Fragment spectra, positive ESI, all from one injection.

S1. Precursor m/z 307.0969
(84.0460,340)(C4H6NO+) (88.0400,54)(C3H6NO2+) (127.0400,26) (130.0509,999)(C5H8NO3+) (131.0544,40) (136.0776,38) (154.0513,192)(C7H8NO3+) (171.0770,56)(C7H11N2O3+) (200.0582,29) (217.0808,91)
ID: Composition C11H19N2O6S+; not identified further. (p = 0.99). RT 0.3 min.
Ranked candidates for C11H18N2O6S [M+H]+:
- Glutamyl-S-(C3H5)-Cysteine sulfoxide, CC=C[S+]([O-])CC(NC(=O)CCC(N)C(=O)O)C(=O)O, p=26%
- not listed, p=74%

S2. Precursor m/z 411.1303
(187.0767,41)(C12H11O2+) (188.0486,101) (203.0711,735)(C12H11O3+) (204.0733,88) (205.0774,52) (206.0872,25) (231.0666,999)(C13H11O4+) (232.0686,140) (249.0760,186)(C13H13O5+) (250.0771,24)
ID: Likely formula C19H22O10 ([M+H]+, ion C19H23O10+). (p = 0.87). RT 3.6 min.

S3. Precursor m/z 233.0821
(128.0626,316) (129.0708,494)(C10H9+) (144.0579,154) (157.0726,112) (159.0812,326)(C11H11O+ (C2H2O3 lost)) (172.0531,404) (187.0765,999)(C12H11O2+ (CH2O2 lost)) (200.0475,566) (215.0714,859)(C13H11O3+ (H2O lost)) (216.0751,100)
ID: Composition C13H13O4+; not identified further. (p = 1.00). RT 4.9 min.

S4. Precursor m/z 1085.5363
(129.0555,542)(C6H9O3+) (147.0664,999)(C6H11O4+) (163.0605,276)(C6H11O5+) (239.0919,237)(C12H15O5+) (257.1039,199)(C12H17O6+) (271.2436,230)(C20H31+) (273.0960,350) (275.1133,224)(C12H19O7+) (293.1242,753)(C12H21O8+) (309.1199,582)(C12H21O9+)
ID: Neutral formula C50H84O25 ([M+H]+); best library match Capsianoside ii, SMILES C=CC(C)(CCC=C(C)CCC=C(C)CCC=C(C)COC1OC(C)C(O)C(OC2OC(COC3OC(C)C(O)C(O)C3O)C(O)C(O)C2O)C1O)OC1OC(CO)C(O)C(O)C1OC1OC(CO)C(O)C(O)C1O. No standard was run, so an isomer is possible. RT 5.0 min.

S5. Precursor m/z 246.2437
(88.0766,176) (102.0908,67) (106.0874,89) (120.0825,62) (202.2198,48) (228.2340,165)(C14H30NO+ (H2O lost)) (246.2427,999)(C14H32NO2+ (precursor))
ID: Composition C14H32NO2+; not identified further. (p = 1.00). RT 5.1 min.

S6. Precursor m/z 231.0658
(145.0294,55)(C9H5O2+ (C4H6O2 lost)) (173.0250,83) (174.0321,97) (187.0383,39) (188.0476,23) (198.0342,32) (201.0196,111) (213.0575,26) (216.0426,999) (217.0473,126)
ID: Likely formula C13H10O4 ([M+H]+, ion C13H11O4+). (p = 0.99). RT 5.2 min.
Ranked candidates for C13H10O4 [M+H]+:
- 1-(4-methoxyfuro[2,3-f][1]benzofuran-8-yl)ethanone, COc1c2ccoc2c(C(C)=O)c2ccoc12, p=9%
- Coriandrin, COc1c2ccoc2cc2cc(C)oc(=O)c12, p=8%
- Visnagin, COc1c2ccoc2cc2oc(C)cc(=O)c12, p=5%
- not listed, p=78%

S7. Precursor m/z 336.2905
(60.0480,75) (81.0706,42)(C6H9+) (95.0873,34)(C7H11+) (121.1024,60)(C9H13+) (135.1188,59)(C10H15+) (236.2392,58)(C16H30N+) (276.2652,55) (278.2487,487)(C18H32NO+ (C3H6O lost)) (279.2518,43) (336.2901,999)(C21H38NO2+ (precursor))
ID: Composition C21H38NO2+; not identified further. (p = 0.99). RT 6.3 min.

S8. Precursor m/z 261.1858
(105.0707,235)(C8H9+) (107.0879,109) (119.0860,66)(C9H11+) (133.1020,234)(C10H13+) (146.0741,74) (147.0810,69)(C10H11O+) (160.0886,92) (161.0969,999)(C11H13O+) (162.1008,87) (175.1124,158)(C12H15O+ (C5H10O lost))
ID: Composition C17H25O2+; not identified further. (p = 0.98). RT 6.9 min.

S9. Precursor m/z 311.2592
(67.0577,160) (79.0563,157) (81.0716,537)(C6H9+) (83.0868,163)(C6H11+) (93.0730,228) (95.0868,999)(C7H11+) (107.0870,226)(C8H11+) (109.1012,422)(C8H13+) (121.1020,246)(C9H13+) (135.1161,195)
ID: Composition C19H35O3+; not identified further. Class: Fatty Acyls. (p = 1.00). RT 7.7 min.

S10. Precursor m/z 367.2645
(119.0864,104)(C9H11+) (133.1038,164) (135.1190,549)(C10H15+) (136.1206,62) (161.1329,261)(C12H17+) (171.1178,108)(C13H15+) (189.1281,603)(C13H17O+) (311.2017,999)(C21H27O2+ (C4H8 lost)) (312.2032,193) (367.2637,98)(C25H35O2+ (precursor))
ID: Composition C25H35O2+; not identified further. (p = 0.92). RT 7.7 min.

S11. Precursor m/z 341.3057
(81.0719,673) (91.0556,352)(C7H7+) (93.0714,476)(C7H9+) (95.0867,999)(C7H11+) (107.0866,513)(C8H11+) (109.1020,635)(C8H13+) (121.1018,869)(C9H13+) (133.1024,451)(C10H13+) (135.1177,778)(C10H15+) (147.1172,384)(C11H15+)
ID: Composition C21H41O3+; not identified further. (p = 0.99). RT 7.9 min.

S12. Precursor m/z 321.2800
(79.0560,427)(C6H7+) (81.0717,739)(C6H9+) (91.0556,335)(C7H7+) (93.0716,548)(C7H9+) (95.0865,999)(C7H11+) (105.0709,341)(C8H9+) (107.0871,435)(C8H11+) (109.1017,470)(C8H13+) (133.1022,353)(C10H13+) (321.2789,583)(C21H37O2+ (precursor))
ID: Composition C21H37O2+; not identified further. (p = 1.00). RT 8.0 min.
Ranked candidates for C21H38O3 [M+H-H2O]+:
- 1,2-dihydroxyhenicosa-12,15-dien-4-one, CCCCCC=CCC=CCCCCCCCC(=O)CC(O)CO, p=10%
- not listed, p=90%

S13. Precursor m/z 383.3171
(81.0719,459) (93.0713,535)(C7H9+) (95.0868,999)(C7H11+) (107.0864,455)(C8H11+) (109.1027,440)(C8H13+) (121.1026,887)(C9H13+) (133.1023,435)(C10H13+) (135.1174,671)(C10H15+) (147.1175,312)(C11H15+) (149.1335,325)(C11H17+)
ID: Likely formula C23H42O4 ([M+H]+, ion C23H43O4+). (p = 0.95). RT 8.5 min.

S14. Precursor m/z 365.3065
(81.0711,386)(C6H9+) (93.0717,408)(C7H9+) (95.0868,691)(C7H11+) (121.1024,696)(C9H13+) (133.1029,406)(C10H13+) (135.1171,999)(C10H15+) (161.1337,323)(C12H17+) (163.1132,444)(C11H15O+) (189.1288,418)(C13H17O+) (309.1852,380)
ID: Composition C23H41O3+; not identified further. (p = 1.00). RT 8.6 min.

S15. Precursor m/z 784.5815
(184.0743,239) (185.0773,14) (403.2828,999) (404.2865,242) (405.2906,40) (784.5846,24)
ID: No annotation. RT 8.6 min.

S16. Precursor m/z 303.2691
(81.0352,999)(C5H5O+) (81.0711,579)(C6H9+) (91.0561,400)(C7H7+) (93.0707,584)(C7H9+) (95.0866,611)(C7H11+) (105.0705,540)(C8H9+) (107.0863,446)(C8H11+) (119.0866,465)(C9H11+) (131.0861,474)(C10H11+) (145.1019,522)(C11H13+)
ID: Composition C21H35O+; not identified further. (p = 1.00). RT 8.6 min.

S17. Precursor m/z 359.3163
(67.0563,120) (69.0720,103) (81.0716,557)(C6H9+) (83.0869,183)(C6H11+) (95.0867,999)(C7H11+) (97.1031,146)(C7H13+) (109.1021,599)(C8H13+) (111.1190,142) (123.1178,217)(C9H15+) (281.2845,133)(C19H37O+ (C2H6O3 lost))
ID: Likely formula C21H42O4 ([M+H]+, ion C21H43O4+). (p = 0.98). RT 8.9 min.
Ranked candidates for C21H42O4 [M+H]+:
- CCCCCCCCCCCCCCCC(O)CC(O)COC(C)=O (in silico), p=19%
- methyl 3,8-dihydroxyicosanoate, CCCCCCCCCCCCC(O)CCCCC(O)CC(=O)OC, p=3%
- not listed, p=78%

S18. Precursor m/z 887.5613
(203.1805,59)(C15H23+) (267.2678,30) (269.2320,32) (341.3059,422)(C21H41O3+) (342.3091,91) (449.3221,25) (627.5349,999) (628.5374,562) (629.5421,103) (630.5411,27)
ID: Likely formula C47H83O13P ([M+H]+, ion C47H84O13P+). (p = 0.99). RT 9.1 min.

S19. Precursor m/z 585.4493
(109.0997,162) (121.1019,151)(C9H13+) (133.1022,135)(C10H13+) (135.1189,143)(C10H15+) (149.1296,169) (215.1809,132)(C16H23+) (307.2286,260)(C19H31O3+) (335.2546,216) (567.4446,141)(C37H59O4+ (H2O lost)) (585.4517,999)(C37H61O5+ (precursor))
ID: Tentative composition C37H61O5+. RT 9.2 min.

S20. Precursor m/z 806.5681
(86.0991,37) (146.9819,202) (184.0743,999)(C5H15NO4P+) (185.0780,66) (601.5190,61) (623.5006,194) (624.5062,66) (747.4920,169) (748.5002,71)(C42H71NO8P+ (C4H10 lost)) (806.5671,291)(C46H81NO8P+ (precursor))
ID: Likely formula C46H80NO8P ([M+H]+, ion C46H81NO8P+). (p = 0.95). RT 9.4 min.

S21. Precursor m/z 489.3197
(81.0717,23)(C6H9+) (95.0854,27)(C7H11+) (107.0855,24)(C8H11+) (121.1024,45)(C9H13+) (297.1544,38) (369.2782,24) (429.2990,311)(C25H42NaO4+ (C2H4O2 lost)) (430.3013,73) (487.2947,27) (489.3193,999)(C27H46NaO6+ (precursor))
ID: Likely formula C27H46O6 ([M+Na]+, ion C27H46NaO6+). (p = 0.94). RT 9.5 min.
Ranked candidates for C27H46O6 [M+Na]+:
- CC(=O)OCCC(CCCC1(C)C(C)CCC2(C)C(COC(C)=O)CCCC12)COC(C)=O (in silico), p=11%
- CC(=O)OCCC(C)CCC1(C)C(C)C(OC(C)=O)C(OC(C)=O)C2C(C)(C)CCCC21C (in silico), p=5%
- not listed, p=84%

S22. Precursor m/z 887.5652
(184.0741,25) (203.1796,52)(C15H23+) (267.2690,39) (269.2277,32) (341.3064,359)(C21H41O3+) (342.3110,100) (395.3138,31) (627.5350,999) (628.5374,420) (629.5394,90)
ID: Likely formula C47H83O13P ([M+H]+, ion C47H84O13P+). (p = 0.99). RT 9.7 min.

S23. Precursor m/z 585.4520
(121.1021,148)(C9H13+) (133.1012,159)(C10H13+) (135.1184,190)(C10H15+) (147.1182,170)(C11H15+) (159.1172,141)(C12H15+) (261.2234,148)(C18H29O+) (307.2287,260)(C19H31O3+) (335.2586,229)(C21H35O3+) (567.4410,174)(C37H59O4+ (H2O lost)) (585.4509,999)(C37H61O5+ (precursor))
ID: Tentative composition C37H61O5+. RT 9.8 min.

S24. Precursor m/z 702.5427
(135.1183,50)(C10H15+) (184.0748,53)(C5H15NO4P+) (265.2527,64)(C18H33O+) (266.2857,72)(C18H36N+) (279.2701,88)(C19H35O+) (339.2910,999)(C21H39O3+) (340.2948,241) (364.2628,146) (561.5221,78) (577.5187,113)
ID: Composition C39H77NO7P+; not identified further. Class: Glycerophospholipids. (p = 1.00). RT 9.8 min.

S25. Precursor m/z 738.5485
(125.0018,16) (184.0741,999)(C5H15NO4P+) (185.0774,37) (261.2254,13) (502.3304,14) (597.4870,132) (598.4921,74) (599.4937,23) (738.5489,381)(C42H77NO7P+ (precursor))
ID: Lipid: PC O-34:5 (C42H76NO7P, [M+H]+). RT 10.1 min.

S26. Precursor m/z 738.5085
(121.1013,22) (125.0012,17) (184.0744,999)(C5H15NO4P+) (185.0792,19) (261.2213,18) (263.2380,22) (304.2632,18) (597.4880,457) (598.4914,205) (599.4964,59)
ID: Composition C41H73NO8P+; not identified further. (p = 1.00). RT 10.1 min.

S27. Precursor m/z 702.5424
(184.0747,66)(C5H15NO4P+) (247.2431,54)(C18H31+) (266.2820,51) (279.2684,101)(C19H35O+) (339.2906,999)(C21H39O3+) (340.2934,255) (364.2613,122)(C18H39NO4P+) (561.5212,86) (577.5212,321)(C37H69O4+) (578.5231,147)
ID: Composition C39H77NO7P+; not identified further. (p = 1.00). RT 10.3 min.

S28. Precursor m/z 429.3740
(149.0974,155)(C10H13O+) (163.1129,207)(C11H15O+) (165.0919,999)(C10H13O2+) (166.0947,102) (175.1117,81)(C12H15O+) (177.0920,221)(C11H13O2+) (191.1080,213)(C12H15O2+) (205.1220,213)(C13H17O2+) (219.1392,116)(C14H19O2+) (429.3729,190)(C29H49O2+ (precursor))
ID: Composition C29H49O2+; not identified further. (p = 0.99). RT 10.5 min.

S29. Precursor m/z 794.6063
(184.0747,999)(C5H15NO4P+) (185.0767,65) (261.2195,52) (335.2590,159)(C21H35O3+) (336.2615,38) (339.2904,190)(C21H39O3+) (340.2921,32) (599.5105,73)(C39H67O4+) (655.5692,60)(C43H75O4+) (794.6094,102)(C46H85NO7P+ (precursor))
ID: Lipid: PC O-38:5 (C46H84NO7P, [M+H]+). Only the total of carbons and double bonds is known. RT 10.8 min.

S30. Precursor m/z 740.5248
(184.0741,400)(C5H15NO4P+) (263.2399,87)(C18H31O+) (306.2778,64) (599.5063,999)(C39H67O4+) (600.5085,498) (601.5112,71) (611.4672,64) (737.5296,76) (738.5057,51)
ID: Composition C41H75NO8P+; not identified further. Class: Glycerophospholipids. (p = 1.00). RT 11.1 min.

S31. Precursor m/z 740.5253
(133.1029,37) (184.0747,999)(C5H15NO4P+) (185.0800,59) (263.2396,59)(C18H31O+) (306.2793,50)(C20H36NO+) (337.2740,36) (599.5038,752)(C39H67O4+) (600.5073,335) (601.5132,70) (681.4781,42)
ID: Composition C41H75NO8P+; not identified further. (p = 1.00). RT 13.1 min.

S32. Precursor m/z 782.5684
(146.9826,999)(C2H5NaO4P+) (184.0743,977) (577.5215,344) (578.5221,128) (599.5021,593) (600.5023,290)(C36H67NNaO4+) (723.4940,756)(C39H73NaO8P+ (C3H9N lost)) (724.4981,304) (780.5497,99) (782.5675,974)(C42H82NNaO8P+ (precursor))
ID: Composition C42H82NNaO8P+; not identified further. Class: Glycerophospholipids. (p = 0.97). RT 13.2 min.

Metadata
Source given for the study: food metagenome
Instrument: maXis
Preparation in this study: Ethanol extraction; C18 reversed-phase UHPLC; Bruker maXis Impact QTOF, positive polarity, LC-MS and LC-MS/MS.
Sample: extract: ethanol; method: C18 RP-UHPLC, maXis Impact, positive mode; material: food; setting: New York food
Data set: UrbanizationGradient Foods
